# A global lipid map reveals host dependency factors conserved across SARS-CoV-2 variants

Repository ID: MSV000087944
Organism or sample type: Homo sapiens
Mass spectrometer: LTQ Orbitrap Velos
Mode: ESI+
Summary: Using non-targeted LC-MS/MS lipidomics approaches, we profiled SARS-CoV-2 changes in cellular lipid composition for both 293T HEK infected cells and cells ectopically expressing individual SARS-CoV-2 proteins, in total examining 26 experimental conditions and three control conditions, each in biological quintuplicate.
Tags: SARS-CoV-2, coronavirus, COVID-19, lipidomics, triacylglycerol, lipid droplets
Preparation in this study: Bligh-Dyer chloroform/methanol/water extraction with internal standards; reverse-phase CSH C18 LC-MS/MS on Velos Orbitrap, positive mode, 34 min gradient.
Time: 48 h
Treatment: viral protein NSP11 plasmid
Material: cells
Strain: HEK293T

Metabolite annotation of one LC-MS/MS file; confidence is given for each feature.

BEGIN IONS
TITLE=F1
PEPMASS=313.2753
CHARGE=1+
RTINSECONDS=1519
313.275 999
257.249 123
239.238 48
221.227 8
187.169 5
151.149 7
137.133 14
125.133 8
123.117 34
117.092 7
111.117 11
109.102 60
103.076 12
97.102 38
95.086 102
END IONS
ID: Ion formula C19H37O3+; adduct and structure open. Likely class: Glycerolipids. Confidence 1.00.
Peaks:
95.086 = C7H11+
97.102 = C7H13+
103.076 = C5H11O2+
109.102 = C8H13+
111.117 = C8H15+
117.092 = C6H13O2+ loss of C13H24O
123.117 = C9H15+ loss of C10H22O3
125.133 = C9H17+ loss of C10H20O3
137.133 = C10H17+ loss of C9H20O3
151.149 = C11H19+ loss of C8H18O3
221.227 = C16H29+ loss of C3H8O3
239.238 = C16H31O+ loss of C3H6O2
257.249 = C16H33O2+ loss of C3H4O
313.275 = precursor

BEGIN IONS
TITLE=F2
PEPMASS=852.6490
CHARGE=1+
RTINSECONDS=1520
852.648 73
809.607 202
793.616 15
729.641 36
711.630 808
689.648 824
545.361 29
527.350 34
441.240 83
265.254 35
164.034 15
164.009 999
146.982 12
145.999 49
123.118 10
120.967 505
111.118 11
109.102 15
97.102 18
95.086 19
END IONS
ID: C47H92NNaO8P+; most likely C47H92NO8P as [M+Na]+. No structure assigned. Likely class: Glycerophospholipids. Confidence 0.93.
Peaks:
145.999 = C2H6NNaO3P+
164.009 = C2H8NNaO4P+
441.240 = C21H39NaO6P+
689.648 = C45H85O4+ loss of C2H7NNaO4P
711.630 = C45H84NaO4+ loss of C2H8NO4P
809.607 = C45H87NaO8P+ loss of C2H5N
852.648 = precursor

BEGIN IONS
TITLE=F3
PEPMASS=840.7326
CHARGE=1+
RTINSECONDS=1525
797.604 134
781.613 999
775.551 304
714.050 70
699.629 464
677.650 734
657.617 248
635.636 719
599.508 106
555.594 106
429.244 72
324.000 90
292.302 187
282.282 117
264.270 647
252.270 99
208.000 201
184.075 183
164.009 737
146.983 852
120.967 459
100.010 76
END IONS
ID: Level 3: HexCer 18:1;O2/26:0 | C50H97NO8 | [M+H]+. Double-bond positions are not determined.
Peaks:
252.270 = C17H34N+
264.270 = C18H34N+
292.302 = C20H38N+
635.636 = C42H83O3+

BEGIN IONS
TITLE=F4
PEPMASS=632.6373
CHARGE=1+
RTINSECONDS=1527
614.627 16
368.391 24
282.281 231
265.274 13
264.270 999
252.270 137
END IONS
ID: ceramide; Cer 18:1;O2/24:0; C42H83NO3; [M+H-H2O]+.
Peaks:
252.270 = C17H34N+
264.270 = C18H34N+
282.281 = C18H36NO+

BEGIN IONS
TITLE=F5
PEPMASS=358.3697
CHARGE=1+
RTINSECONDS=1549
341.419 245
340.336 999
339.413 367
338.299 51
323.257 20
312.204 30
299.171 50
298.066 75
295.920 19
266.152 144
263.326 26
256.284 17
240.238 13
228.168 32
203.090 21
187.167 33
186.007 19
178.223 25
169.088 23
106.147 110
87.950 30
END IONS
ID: Ion formula C22H48NO2+; adduct and structure open. Likely class: Fatty Acyls. Confidence 0.94.
Candidates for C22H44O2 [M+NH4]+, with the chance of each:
behenic-acid, CCCCCCCCCCCCCCCCCCCCCC(=O)O 18%
Butyl stearate, CCCCCCCCCCCCCCCCCC(=O)OCCCC 7%
9-methyldecyl undecanoate, CCCCCCCCCCC(=O)OCCCCCCCCC(C)C 5%
undecyl 9-methyldecanoate, CCCCCCCCCCCOC(=O)CCCCCCCC(C)C 4%
undecyl undecanoate, CCCCCCCCCCCOC(=O)CCCCCCCCCC 3%
something else 63%

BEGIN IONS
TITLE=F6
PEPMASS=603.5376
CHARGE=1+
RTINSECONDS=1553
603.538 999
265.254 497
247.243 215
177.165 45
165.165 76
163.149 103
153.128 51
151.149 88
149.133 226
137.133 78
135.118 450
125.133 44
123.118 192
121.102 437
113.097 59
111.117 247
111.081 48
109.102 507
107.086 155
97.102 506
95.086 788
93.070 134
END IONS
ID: C39H71O4+; most likely C39H72O5 as [M+H-H2O]+. No structure assigned. Likely class: Glycerolipids. Confidence 0.96.
Peaks:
93.070 = C7H9+
95.086 = C7H11+
97.102 = C7H13+
107.086 = C8H11+
109.102 = C8H13+
111.081 = C7H11O+
111.117 = C8H15+
113.097 = C7H13O+
121.102 = C9H13+
123.118 = C9H15+
125.133 = C9H17+
135.118 = C10H15+
137.133 = C10H17+
149.133 = C11H17+
151.149 = C11H19+
153.128 = C10H17O+
163.149 = C12H19+
165.165 = C12H21+
177.165 = C13H21+
247.243 = C18H31+
265.254 = C18H33O+
603.538 = precursor

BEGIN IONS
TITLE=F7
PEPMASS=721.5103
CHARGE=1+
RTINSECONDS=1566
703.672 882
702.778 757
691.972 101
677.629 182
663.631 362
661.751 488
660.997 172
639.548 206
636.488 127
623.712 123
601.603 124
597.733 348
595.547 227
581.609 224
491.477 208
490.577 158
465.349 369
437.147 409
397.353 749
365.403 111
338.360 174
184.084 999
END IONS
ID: Unassigned.

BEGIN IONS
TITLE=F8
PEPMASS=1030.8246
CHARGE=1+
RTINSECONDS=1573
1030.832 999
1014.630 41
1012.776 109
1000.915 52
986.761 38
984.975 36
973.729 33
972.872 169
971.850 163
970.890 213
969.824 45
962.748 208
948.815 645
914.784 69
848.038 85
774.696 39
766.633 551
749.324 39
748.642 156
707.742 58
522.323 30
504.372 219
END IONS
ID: No annotation.

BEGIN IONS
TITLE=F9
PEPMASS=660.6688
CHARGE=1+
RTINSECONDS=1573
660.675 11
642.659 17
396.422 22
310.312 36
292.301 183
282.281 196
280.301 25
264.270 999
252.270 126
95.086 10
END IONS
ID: Level 3: Cer 18:1;O2/26:0 | C44H87NO3 | [M+H-H2O]+. Double-bond positions are not determined.
Peaks:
252.270 = C17H34N+
264.270 = C18H34N+
282.281 = C18H36NO+
292.301 = C20H38N+
660.675 = precursor

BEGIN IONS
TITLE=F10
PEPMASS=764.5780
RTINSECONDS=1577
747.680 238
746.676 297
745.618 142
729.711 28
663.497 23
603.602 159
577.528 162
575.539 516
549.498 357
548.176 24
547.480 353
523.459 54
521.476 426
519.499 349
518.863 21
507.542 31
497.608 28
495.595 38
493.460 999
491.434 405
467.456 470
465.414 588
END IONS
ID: Unknown.

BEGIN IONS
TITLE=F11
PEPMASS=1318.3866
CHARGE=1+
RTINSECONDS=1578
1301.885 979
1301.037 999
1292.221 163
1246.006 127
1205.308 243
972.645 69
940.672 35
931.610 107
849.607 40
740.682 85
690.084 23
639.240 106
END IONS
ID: Unknown.

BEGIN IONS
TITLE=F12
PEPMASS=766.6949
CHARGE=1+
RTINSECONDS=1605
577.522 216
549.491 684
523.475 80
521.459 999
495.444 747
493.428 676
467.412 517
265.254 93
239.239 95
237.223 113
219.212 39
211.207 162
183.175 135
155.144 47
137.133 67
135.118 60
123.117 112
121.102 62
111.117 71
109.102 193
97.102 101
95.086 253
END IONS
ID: [M+NH4]+ of TG 44:1, C47H88O6 (rule-based lipid annotation). Only the total of carbons and double bonds is known.
Peaks:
95.086 = C7H11+
97.102 = C7H13+
109.102 = C8H13+
111.117 = C8H15+
121.102 = C9H13+
123.117 = C9H15+
135.118 = C10H15+
137.133 = C10H17+
155.144 = C10H19O+
183.175 = C12H23O+
211.207 = C14H27O+
237.223 = C16H29O+
239.239 = C16H31O+
265.254 = C18H33O+
467.412 = C29H55O4+
493.428 = C31H57O4+
495.444 = C31H59O4+
521.459 = C33H61O4+
523.475 = C33H63O4+
549.491 = C35H65O4+
577.522 = C37H69O4+ loss of C10H23NO2

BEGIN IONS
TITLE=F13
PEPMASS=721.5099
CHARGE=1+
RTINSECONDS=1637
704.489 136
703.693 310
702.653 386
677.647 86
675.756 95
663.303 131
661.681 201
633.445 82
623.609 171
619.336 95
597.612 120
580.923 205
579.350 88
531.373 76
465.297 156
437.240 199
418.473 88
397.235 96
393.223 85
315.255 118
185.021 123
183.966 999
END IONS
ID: Unknown.

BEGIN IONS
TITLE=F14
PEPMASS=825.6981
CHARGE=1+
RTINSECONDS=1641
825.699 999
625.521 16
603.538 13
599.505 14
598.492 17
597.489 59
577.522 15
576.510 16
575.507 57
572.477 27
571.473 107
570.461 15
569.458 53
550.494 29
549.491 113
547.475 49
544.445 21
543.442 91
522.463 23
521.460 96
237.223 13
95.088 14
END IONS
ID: C51H94NaO6+; most likely C51H94O6 as [M+Na]+. No structure assigned. Confidence 0.97.
Peaks:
237.223 = C16H29O+
521.460 = C33H61O4+
543.442 = C33H60NaO4+
547.475 = C35H63O4+
549.491 = C35H65O4+
569.458 = C35H62NaO4+
571.473 = C35H64NaO4+
575.507 = C37H67O4+
577.522 = C37H69O4+
597.489 = C37H66NaO4+
603.538 = C39H71O4+
625.521 = C39H70NaO4+
825.699 = precursor

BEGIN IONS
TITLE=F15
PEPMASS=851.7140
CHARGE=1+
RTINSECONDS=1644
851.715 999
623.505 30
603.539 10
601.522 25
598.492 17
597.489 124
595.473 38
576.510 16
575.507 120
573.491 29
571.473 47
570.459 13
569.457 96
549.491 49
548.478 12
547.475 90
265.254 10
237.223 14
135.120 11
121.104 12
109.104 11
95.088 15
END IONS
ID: C53H96NaO6+; most likely C53H96O6 as [M+Na]+. No structure assigned. Confidence 0.97.
Peaks:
237.223 = C16H29O+
265.254 = C18H33O+
547.475 = C35H63O4+
549.491 = C35H65O4+
569.457 = C35H62NaO4+
571.473 = C35H64NaO4+
573.491 = C37H65O4+
575.507 = C37H67O4+
595.473 = C37H64NaO4+
597.489 = C37H66NaO4+
601.522 = C39H69O4+
603.539 = C39H71O4+
623.505 = C39H68NaO4+
851.715 = precursor

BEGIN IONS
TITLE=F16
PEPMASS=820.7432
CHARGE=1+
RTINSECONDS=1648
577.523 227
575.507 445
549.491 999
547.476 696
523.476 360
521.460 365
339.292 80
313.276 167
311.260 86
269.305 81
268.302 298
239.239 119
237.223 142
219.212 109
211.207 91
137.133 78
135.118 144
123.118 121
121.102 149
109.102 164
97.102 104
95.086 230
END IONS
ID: Ion formula C51H98NO6+; adduct and structure open. Likely class: Glycerolipids. Confidence 1.00.
Peaks:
95.086 = C7H11+
97.102 = C7H13+
109.102 = C8H13+
121.102 = C9H13+
123.118 = C9H15+
135.118 = C10H15+
137.133 = C10H17+
211.207 = C14H27O+
219.212 = C16H27+
237.223 = C16H29O+
239.239 = C16H31O+
268.302 = C18H38N+
311.260 = C19H35O3+
313.276 = C19H37O3+
339.292 = C21H39O3+
521.460 = C33H61O4+
523.476 = C33H63O4+
547.476 = C35H63O4+
549.491 = C35H65O4+
575.507 = C37H67O4+
577.523 = C37H69O4+

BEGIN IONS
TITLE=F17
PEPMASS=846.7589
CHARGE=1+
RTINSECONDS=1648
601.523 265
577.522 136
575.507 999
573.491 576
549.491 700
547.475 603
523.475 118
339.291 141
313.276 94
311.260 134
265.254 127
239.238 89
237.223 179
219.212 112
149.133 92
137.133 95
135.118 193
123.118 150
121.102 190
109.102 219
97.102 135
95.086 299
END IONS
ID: triacylglycerol; TG 50:3; C53H96O6; [M+NH4]+.
Peaks:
95.086 = C7H11+
97.102 = C7H13+
109.102 = C8H13+
121.102 = C9H13+
123.118 = C9H15+
135.118 = C10H15+
137.133 = C10H17+
149.133 = C11H17+
219.212 = C16H27+
237.223 = C16H29O+
239.238 = C16H31O+
265.254 = C18H33O+
311.260 = C19H35O3+
313.276 = C19H37O3+
339.291 = C21H39O3+
523.475 = C33H63O4+
547.475 = C35H63O4+
549.491 = C35H65O4+
573.491 = C37H65O4+
575.507 = C37H67O4+
577.522 = C37H69O4+
601.523 = C39H69O4+

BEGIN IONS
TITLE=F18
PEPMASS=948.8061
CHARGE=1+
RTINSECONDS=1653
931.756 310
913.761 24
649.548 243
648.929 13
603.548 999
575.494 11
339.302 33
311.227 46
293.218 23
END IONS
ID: Ion formula C61H106NO6+; adduct and structure open. Confidence 0.96.
Peaks:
649.548 = C43H71NO3+•

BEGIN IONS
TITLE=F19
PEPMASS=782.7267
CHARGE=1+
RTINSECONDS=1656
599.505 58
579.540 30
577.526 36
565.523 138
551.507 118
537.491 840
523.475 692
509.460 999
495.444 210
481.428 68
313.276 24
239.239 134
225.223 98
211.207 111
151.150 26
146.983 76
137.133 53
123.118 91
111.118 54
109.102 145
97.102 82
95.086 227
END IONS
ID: triacylglycerol; TG 45:0; C48H92O6; [M+NH4]+.
Peaks:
95.086 = C7H11+
97.102 = C7H13+
109.102 = C8H13+
111.118 = C8H15+
123.118 = C9H15+
137.133 = C10H17+
211.207 = C14H27O+
225.223 = C15H29O+
239.239 = C16H31O+
481.428 = C30H57O4+
495.444 = C31H59O4+
509.460 = C32H61O4+
523.475 = C33H63O4+
537.491 = C34H65O4+
551.507 = C35H67O4+
565.523 = C36H69O4+

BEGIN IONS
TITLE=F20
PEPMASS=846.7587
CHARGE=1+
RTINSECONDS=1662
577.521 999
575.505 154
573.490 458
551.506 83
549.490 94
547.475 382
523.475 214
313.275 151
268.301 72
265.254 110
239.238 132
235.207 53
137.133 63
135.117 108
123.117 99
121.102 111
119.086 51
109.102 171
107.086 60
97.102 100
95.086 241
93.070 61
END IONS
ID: Level 3: TG 50:3 | C53H96O6 | [M+NH4]+.
Peaks:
93.070 = C7H9+
95.086 = C7H11+
97.102 = C7H13+
107.086 = C8H11+
109.102 = C8H13+
119.086 = C9H11+
121.102 = C9H13+
123.117 = C9H15+
135.117 = C10H15+
137.133 = C10H17+
235.207 = C16H27O+
239.238 = C16H31O+
265.254 = C18H33O+
268.301 = C18H38N+
313.275 = C19H37O3+
523.475 = C33H63O4+
547.475 = C35H63O4+
549.490 = C35H65O4+
551.506 = C35H67O4+
573.490 = C37H65O4+
575.505 = C37H67O4+
577.521 = C37H69O4+
